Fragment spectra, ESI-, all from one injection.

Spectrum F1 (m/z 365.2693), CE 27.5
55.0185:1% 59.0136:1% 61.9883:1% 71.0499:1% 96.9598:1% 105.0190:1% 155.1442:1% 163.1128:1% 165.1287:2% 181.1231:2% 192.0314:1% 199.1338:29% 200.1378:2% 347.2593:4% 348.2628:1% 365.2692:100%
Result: The ion is C22H37O4-. Confidence 1.00.
Fragment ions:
165.1287 C11H17O-
181.1231 C11H17O2- (loss of C11H20O2)
199.1338 C11H19O3- (loss of C11H18O)
347.2593 C22H35O3- (loss of H2O)
365.2692 precursor

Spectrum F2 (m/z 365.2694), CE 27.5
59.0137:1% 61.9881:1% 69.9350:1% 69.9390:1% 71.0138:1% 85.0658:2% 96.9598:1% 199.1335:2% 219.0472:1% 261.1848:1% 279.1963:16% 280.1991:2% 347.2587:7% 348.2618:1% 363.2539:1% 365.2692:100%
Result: The ion is C22H37O4-. Confidence 1.00.
Fragment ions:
85.0658 C5H9O-
199.1335 C11H19O3- (loss of C11H18O)
279.1963 C17H27O3- (loss of C5H10O)
347.2587 C22H35O3- (loss of H2O)
365.2692 precursor

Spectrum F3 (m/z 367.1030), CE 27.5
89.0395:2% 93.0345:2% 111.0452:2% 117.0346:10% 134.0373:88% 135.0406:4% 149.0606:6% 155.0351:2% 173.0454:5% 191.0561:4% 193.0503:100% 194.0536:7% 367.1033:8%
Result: Neutral formula C17H20O9 ([M-H]-); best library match 3-O-Feruloylquinic acid, SMILES COc1cc(C=CC(=O)OC2CC(O)(C(=O)O)CC(O)C2O)ccc1O. Belongs to Organooxygen compounds. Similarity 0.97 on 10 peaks.
Fragment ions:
89.0395 C7H5-
93.0345 C6H5O-
111.0452 C6H7O2-
117.0346 C8H5O-
134.0373 C8H6O2-•
149.0606 C9H9O2- (piece *C=Cc1ccc(O)c(OC)c1)
155.0351 C7H7O4-
173.0454 C7H9O5- (piece *C1CC(O)(C(=O)O)CC(O)C1O)
191.0561 C7H11O6- quinate
193.0503 C10H9O4- (piece *OC(=O)C=Cc1ccc(O)c(OC)c1)
367.1033 precursor

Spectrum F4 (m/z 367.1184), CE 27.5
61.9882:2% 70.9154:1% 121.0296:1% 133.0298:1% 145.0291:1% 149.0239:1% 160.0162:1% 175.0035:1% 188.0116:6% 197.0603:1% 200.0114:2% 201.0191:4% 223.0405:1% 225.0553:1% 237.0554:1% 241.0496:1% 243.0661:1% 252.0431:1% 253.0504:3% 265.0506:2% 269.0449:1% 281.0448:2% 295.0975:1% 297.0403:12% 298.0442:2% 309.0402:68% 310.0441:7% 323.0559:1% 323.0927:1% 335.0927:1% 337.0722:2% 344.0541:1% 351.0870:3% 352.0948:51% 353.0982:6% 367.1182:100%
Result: Tentative: Icaritin (C21H20O6, [M-H]-), COc1ccc(-c2oc3c(CC=C(C)C)c(O)cc(O)c3c(=O)c2O)cc1, or a close isomer. The isomer Glycycoumarin (COc1c(CC=C(C)C)c(O)cc2oc(=O)c(-c3ccc(O)cc3O)cc12) fits about as well. Class: Phenylpropanoids and polyketides / Flavonoids. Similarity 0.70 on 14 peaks.
Fragment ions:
133.0298 C8H5O2-
225.0553 C14H9O3- (loss of C7H10O3)
237.0554 C15H9O3- (loss of C6H10O3)
253.0504 C15H9O4- (loss of C6H10O2)
265.0506 C16H9O4- (loss of C5H10O2)
297.0403 C16H9O6- (loss of C5H10)
309.0402 C17H9O6- (loss of C4H10)
337.0722 C19H13O6- (loss of C2H6)
352.0948 C20H16O6-•
367.1182 precursor

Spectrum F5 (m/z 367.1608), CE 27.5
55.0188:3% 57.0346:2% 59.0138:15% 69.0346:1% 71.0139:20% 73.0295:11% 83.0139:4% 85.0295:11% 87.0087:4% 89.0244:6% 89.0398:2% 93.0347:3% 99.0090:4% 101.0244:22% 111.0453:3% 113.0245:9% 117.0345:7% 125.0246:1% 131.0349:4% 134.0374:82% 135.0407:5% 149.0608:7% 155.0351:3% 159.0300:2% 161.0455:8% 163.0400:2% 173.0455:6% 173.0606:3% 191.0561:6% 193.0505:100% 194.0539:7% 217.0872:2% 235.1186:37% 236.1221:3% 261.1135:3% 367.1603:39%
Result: Ion C15H27O10-, likely [M-H]- of C15H28O10; structure open. Confidence 0.97.
Fragment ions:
59.0138 C2H3O2-
71.0139 C3H3O2-
73.0295 C3H5O2-
83.0139 C4H3O2-
85.0295 C4H5O2-
89.0244 C3H5O3-
101.0244 C4H5O3-
113.0245 C5H5O3-
117.0345 C8H5O-
134.0374 C8H6O2-•
149.0608 C9H9O2-
161.0455 C6H9O5-
173.0455 C7H9O5- (loss of C8H18O5)
191.0561 C7H11O6- (loss of C8H16O4)
193.0505 C10H9O4- (loss of C5H18O6)
235.1186 C10H19O6- (loss of C5H8O4)
367.1603 precursor

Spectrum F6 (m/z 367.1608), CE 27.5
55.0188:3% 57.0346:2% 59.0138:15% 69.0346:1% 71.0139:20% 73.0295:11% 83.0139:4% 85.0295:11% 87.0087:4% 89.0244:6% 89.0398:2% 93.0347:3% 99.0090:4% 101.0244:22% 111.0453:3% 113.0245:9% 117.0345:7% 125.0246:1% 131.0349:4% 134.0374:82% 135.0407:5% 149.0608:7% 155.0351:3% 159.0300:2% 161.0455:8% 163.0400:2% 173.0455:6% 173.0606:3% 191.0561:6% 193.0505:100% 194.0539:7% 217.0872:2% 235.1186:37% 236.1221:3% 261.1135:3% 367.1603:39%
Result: Ion C15H27O10-, likely [M-H]- of C15H28O10; structure open. Confidence 0.97.
Fragment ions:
59.0138 C2H3O2-
71.0139 C3H3O2-
73.0295 C3H5O2-
83.0139 C4H3O2-
85.0295 C4H5O2-
89.0244 C3H5O3-
101.0244 C4H5O3-
113.0245 C5H5O3-
117.0345 C8H5O-
134.0374 C8H6O2-•
149.0608 C9H9O2-
161.0455 C6H9O5-
173.0455 C7H9O5- (loss of C8H18O5)
191.0561 C7H11O6- (loss of C8H16O4)
193.0505 C10H9O4- (loss of C5H18O6)
235.1186 C10H19O6- (loss of C5H8O4)
367.1603 precursor

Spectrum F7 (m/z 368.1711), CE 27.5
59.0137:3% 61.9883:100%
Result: The ion is C18H26NO7-. Confidence 0.96.

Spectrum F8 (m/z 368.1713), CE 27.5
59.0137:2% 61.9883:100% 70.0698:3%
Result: The ion is C18H26NO7-. Confidence 0.93.

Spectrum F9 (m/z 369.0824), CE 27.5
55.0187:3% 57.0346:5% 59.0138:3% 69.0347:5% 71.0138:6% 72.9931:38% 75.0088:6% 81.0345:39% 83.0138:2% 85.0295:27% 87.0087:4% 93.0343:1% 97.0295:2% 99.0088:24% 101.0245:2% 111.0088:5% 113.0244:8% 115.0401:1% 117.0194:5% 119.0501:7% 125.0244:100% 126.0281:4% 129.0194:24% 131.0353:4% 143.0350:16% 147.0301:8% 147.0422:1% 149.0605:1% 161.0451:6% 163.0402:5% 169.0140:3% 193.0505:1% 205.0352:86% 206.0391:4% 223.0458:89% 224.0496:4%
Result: Ion C16H17O10-, likely [M-H]- of C16H18O10; structure open. Confidence 1.00.
Fragment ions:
57.0346 C3H5O-
69.0347 C4H5O-
71.0138 C3H3O2-
72.9931 C2HO3-
75.0088 C2H3O3-
81.0345 C5H5O-
85.0295 C4H5O2-
99.0088 C4H3O3-
111.0088 C5H3O3-
113.0244 C5H5O3-
117.0194 C4H5O4-
119.0501 C8H7O-
125.0244 C6H5O3-
129.0194 C5H5O4-
131.0353 C5H7O4-
143.0350 C6H7O4-
147.0301 C5H7O5-
161.0451 C6H9O5-
163.0402 C9H7O3-
205.0352 C7H9O7- (loss of C9H8O3)
223.0458 C7H11O8- (loss of C9H6O2)

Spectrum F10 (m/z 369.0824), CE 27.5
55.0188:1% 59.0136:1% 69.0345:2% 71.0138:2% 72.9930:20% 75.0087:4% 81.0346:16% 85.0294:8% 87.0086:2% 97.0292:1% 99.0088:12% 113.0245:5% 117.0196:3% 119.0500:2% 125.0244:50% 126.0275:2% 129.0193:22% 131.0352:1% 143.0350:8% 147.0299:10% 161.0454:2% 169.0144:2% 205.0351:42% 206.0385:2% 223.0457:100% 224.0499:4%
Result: Ion C16H17O10-, likely [M-H]- of C16H18O10; structure open. Confidence 1.00.
Fragment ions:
72.9930 C2HO3-
81.0346 C5H5O-
85.0294 C4H5O2-
99.0088 C4H3O3-
113.0245 C5H5O3-
125.0244 C6H5O3-
129.0193 C5H5O4-
143.0350 C6H7O4-
147.0299 C5H7O5-
205.0351 C7H9O7- (loss of C9H8O3)
223.0457 C7H11O8- (loss of C9H6O2)

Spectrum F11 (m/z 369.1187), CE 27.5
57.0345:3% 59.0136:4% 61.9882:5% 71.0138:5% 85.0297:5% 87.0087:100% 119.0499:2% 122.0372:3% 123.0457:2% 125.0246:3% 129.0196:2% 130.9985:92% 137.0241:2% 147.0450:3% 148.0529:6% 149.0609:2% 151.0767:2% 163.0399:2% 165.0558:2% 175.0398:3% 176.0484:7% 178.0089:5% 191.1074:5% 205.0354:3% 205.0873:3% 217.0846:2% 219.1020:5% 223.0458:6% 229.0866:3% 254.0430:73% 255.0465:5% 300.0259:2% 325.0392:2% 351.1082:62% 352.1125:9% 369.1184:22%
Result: Tentative composition C17H21O9-. Confidence 0.86.
Candidates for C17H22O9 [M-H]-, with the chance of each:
CC(C)Oc1cccc(OC(C)C)c1C(=O)OC(C(=O)O)C(O)C(=O)O: 15%
CC(=O)OC1CCC(OC(C)=O)(C2C=C(C)C(C(=O)O)C(C(=O)O)C2)O1: 4%
none of these: 81%
Fragment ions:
71.0138 C3H3O2-
85.0297 C4H5O2-
87.0087 C3H3O3-
130.9985 C4H3O5-
191.1074 C12H15O2- (loss of C5H6O7)
223.0458 C7H11O8- (loss of C10H10O)
254.0430 C11H10O7-•
351.1082 C17H19O8- (loss of H2O)
369.1184 precursor

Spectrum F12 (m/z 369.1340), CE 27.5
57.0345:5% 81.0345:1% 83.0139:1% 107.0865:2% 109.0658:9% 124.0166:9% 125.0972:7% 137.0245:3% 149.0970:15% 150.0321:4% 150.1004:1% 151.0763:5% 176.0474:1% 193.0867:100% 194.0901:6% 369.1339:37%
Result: Ion C21H21O6-, likely [M-H]- of C21H22O6; structure open. Confidence 0.83.
Candidates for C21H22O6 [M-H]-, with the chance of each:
4'-O-Methylkievitone, COc1ccc(C2COc3c(CC=C(C)C)c(O)cc(O)c3C2=O)c(O)c1: 13%
none of these: 87%
Fragment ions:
57.0345 C3H5O-
109.0658 C7H9O-
125.0972 C8H13O-
149.0970 C10H13O-
151.0763 C9H11O2-
193.0867 C11H13O3- (loss of C10H8O3)
369.1339 precursor

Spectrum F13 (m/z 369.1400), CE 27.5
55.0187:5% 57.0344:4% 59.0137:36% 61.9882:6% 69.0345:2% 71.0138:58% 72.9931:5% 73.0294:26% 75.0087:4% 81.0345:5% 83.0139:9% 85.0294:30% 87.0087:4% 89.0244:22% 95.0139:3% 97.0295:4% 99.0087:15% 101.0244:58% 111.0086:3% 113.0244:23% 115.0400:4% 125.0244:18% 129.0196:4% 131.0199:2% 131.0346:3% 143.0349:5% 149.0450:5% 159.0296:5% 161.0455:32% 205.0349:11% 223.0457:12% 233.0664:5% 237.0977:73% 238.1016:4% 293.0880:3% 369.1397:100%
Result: The ion is C14H25O11-. Confidence 1.00.
Fragment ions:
55.0187 C3H3O-
57.0344 C3H5O-
59.0137 C2H3O2-
71.0138 C3H3O2-
72.9931 C2HO3-
73.0294 C3H5O2-
75.0087 C2H3O3-
81.0345 C5H5O-
83.0139 C4H3O2-
85.0294 C4H5O2-
87.0087 C3H3O3-
89.0244 C3H5O3-
95.0139 C5H3O2-
97.0295 C5H5O2-
99.0087 C4H3O3-
101.0244 C4H5O3-
113.0244 C5H5O3-
115.0400 C5H7O3-
125.0244 C6H5O3-
129.0196 C5H5O4-
143.0349 C6H7O4-
149.0450 C5H9O5-
159.0296 C6H7O5-
161.0455 C6H9O5-
205.0349 C7H9O7- (loss of C7H16O4)
223.0457 C7H11O8- (loss of C7H14O3)
233.0664 C9H13O7- (loss of C5H12O4)
237.0977 C9H17O7- (loss of C5H8O4)
369.1397 precursor

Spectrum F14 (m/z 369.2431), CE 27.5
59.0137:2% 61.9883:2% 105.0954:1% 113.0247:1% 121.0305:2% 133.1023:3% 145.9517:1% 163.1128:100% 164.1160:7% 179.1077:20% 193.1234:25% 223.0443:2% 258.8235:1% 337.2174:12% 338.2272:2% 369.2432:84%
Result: Ion C24H33O3-, likely [M-H]- of C24H34O3; structure open. Confidence 0.99.
Fragment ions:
163.1128 C11H15O-
179.1077 C11H15O2- (loss of C13H18O)
193.1234 C12H17O2- (loss of C12H16O)
337.2174 C23H29O2- (loss of CH4O)
369.2432 precursor

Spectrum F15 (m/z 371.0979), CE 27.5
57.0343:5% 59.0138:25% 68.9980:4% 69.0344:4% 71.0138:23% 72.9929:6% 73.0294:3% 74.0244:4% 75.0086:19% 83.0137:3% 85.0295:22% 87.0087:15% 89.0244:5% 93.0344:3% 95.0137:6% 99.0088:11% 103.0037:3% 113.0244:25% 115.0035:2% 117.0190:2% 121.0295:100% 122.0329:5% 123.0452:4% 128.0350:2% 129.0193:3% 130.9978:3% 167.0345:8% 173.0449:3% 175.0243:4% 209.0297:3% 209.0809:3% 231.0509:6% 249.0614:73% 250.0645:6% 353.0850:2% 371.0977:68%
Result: Neutral formula C16H20O10 ([M-H]-); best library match 6-(3-benzoyloxy-2-hydroxypropoxy)-3,4,5-trihydroxyoxane-2-carboxylic acid, SMILES C1(O)C(OCC(O)COC(=O)c2ccccc2)OC(C(=O)O)C(O)C1O. A positional isomer or stereoisomer could give the same spectrum. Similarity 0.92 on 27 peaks.
Fragment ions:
57.0343 C3H5O-
59.0138 C2H3O2-
68.9980 C3HO2-
69.0344 C4H5O-
71.0138 C3H3O2-
72.9929 C2HO3-
73.0294 C3H5O2-
75.0086 C2H3O3-
83.0137 C4H3O2-
85.0295 C4H5O2-
87.0087 C3H3O3-
89.0244 C3H5O3-
93.0344 C6H5O-
95.0137 C5H3O2-
99.0088 C4H3O3-
103.0037 C3H3O4-
113.0244 C5H5O3-
115.0035 C4H3O4-
117.0190 C4H5O4-
121.0295 C7H5O2-
129.0193 C5H5O4-
175.0243 C6H7O6- (loss of C10H12O4)
231.0509 C9H11O7- (loss of C7H8O3)
249.0614 C9H13O8- (loss of C7H6O2)
371.0977 precursor

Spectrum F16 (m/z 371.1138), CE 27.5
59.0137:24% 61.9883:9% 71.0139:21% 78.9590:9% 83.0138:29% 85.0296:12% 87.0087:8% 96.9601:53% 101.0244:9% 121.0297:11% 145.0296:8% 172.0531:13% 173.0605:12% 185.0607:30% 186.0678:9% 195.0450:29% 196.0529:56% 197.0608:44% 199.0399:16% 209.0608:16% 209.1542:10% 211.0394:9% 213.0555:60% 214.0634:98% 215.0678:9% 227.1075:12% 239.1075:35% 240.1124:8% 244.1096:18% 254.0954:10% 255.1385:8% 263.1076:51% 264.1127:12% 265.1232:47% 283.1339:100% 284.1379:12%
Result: Ion C20H19O7-, likely [M-H]- of C20H20O7; structure open. Confidence 0.93.
Fragment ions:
59.0137 C2H3O2-
71.0139 C3H3O2-
83.0138 C4H3O2-
85.0296 C4H5O2-
87.0087 C3H3O3-
101.0244 C4H5O3-
121.0297 C7H5O2-
145.0296 C9H5O2-
172.0531 C11H8O2-•
173.0605 C11H9O2- (loss of C9H10O5)
185.0607 C12H9O2- (loss of C8H10O5)
195.0450 C13H7O2- (loss of C7H12O5)
196.0529 C13H8O2-•
197.0608 C13H9O2- (loss of C7H10O5)
199.0399 C12H7O3- (loss of C8H12O4)
209.0608 C14H9O2- (loss of C6H10O5)
213.0555 C13H9O3- (loss of C7H10O4)
214.0634 C13H10O3-•
227.1075 C15H15O2- (loss of C5H4O5)
239.1075 C16H15O2- (loss of C4H4O5)
254.0954 C16H14O3-•
263.1076 C18H15O2- (loss of C2H4O5)
265.1232 C18H17O2- (loss of C2H2O5)
283.1339 C18H19O3- (loss of C2O4)

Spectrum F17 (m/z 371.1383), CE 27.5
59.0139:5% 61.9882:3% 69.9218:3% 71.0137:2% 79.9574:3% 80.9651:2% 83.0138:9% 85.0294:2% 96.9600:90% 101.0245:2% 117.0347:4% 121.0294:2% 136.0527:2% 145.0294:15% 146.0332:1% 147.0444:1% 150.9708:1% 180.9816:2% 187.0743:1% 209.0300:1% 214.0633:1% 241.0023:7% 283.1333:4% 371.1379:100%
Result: Ion C14H27O9S-, likely [M-H]- of C14H28O9S; structure open. Confidence 0.95.
Fragment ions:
59.0139 C2H3O2-
83.0138 C4H3O2-
96.9600 HO4S-
117.0347 C8H5O-
145.0294 C9H5O2-
241.0023 C6H9O8S- (loss of C8H18O)
371.1379 precursor

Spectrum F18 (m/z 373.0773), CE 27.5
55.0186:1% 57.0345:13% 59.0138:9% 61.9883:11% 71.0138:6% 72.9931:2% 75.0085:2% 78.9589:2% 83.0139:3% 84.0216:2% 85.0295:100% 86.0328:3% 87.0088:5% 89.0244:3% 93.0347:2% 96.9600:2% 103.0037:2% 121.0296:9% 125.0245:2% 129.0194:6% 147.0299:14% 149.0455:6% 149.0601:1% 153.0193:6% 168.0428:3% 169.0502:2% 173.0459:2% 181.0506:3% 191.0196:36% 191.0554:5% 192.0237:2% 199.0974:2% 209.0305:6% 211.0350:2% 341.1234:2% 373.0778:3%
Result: The ion is C15H17O11-. Likely class: Organooxygen compounds. Confidence 1.00.
Fragment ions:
57.0345 C3H5O-
59.0138 C2H3O2-
71.0138 C3H3O2-
85.0295 C4H5O2-
87.0088 C3H3O3-
121.0296 C7H5O2-
129.0194 C5H5O4-
147.0299 C5H7O5-
149.0455 C5H9O5-
153.0193 C7H5O4-
191.0196 C6H7O7- (loss of C9H10O4)
209.0305 C6H9O8- (loss of C9H8O3)
373.0778 precursor
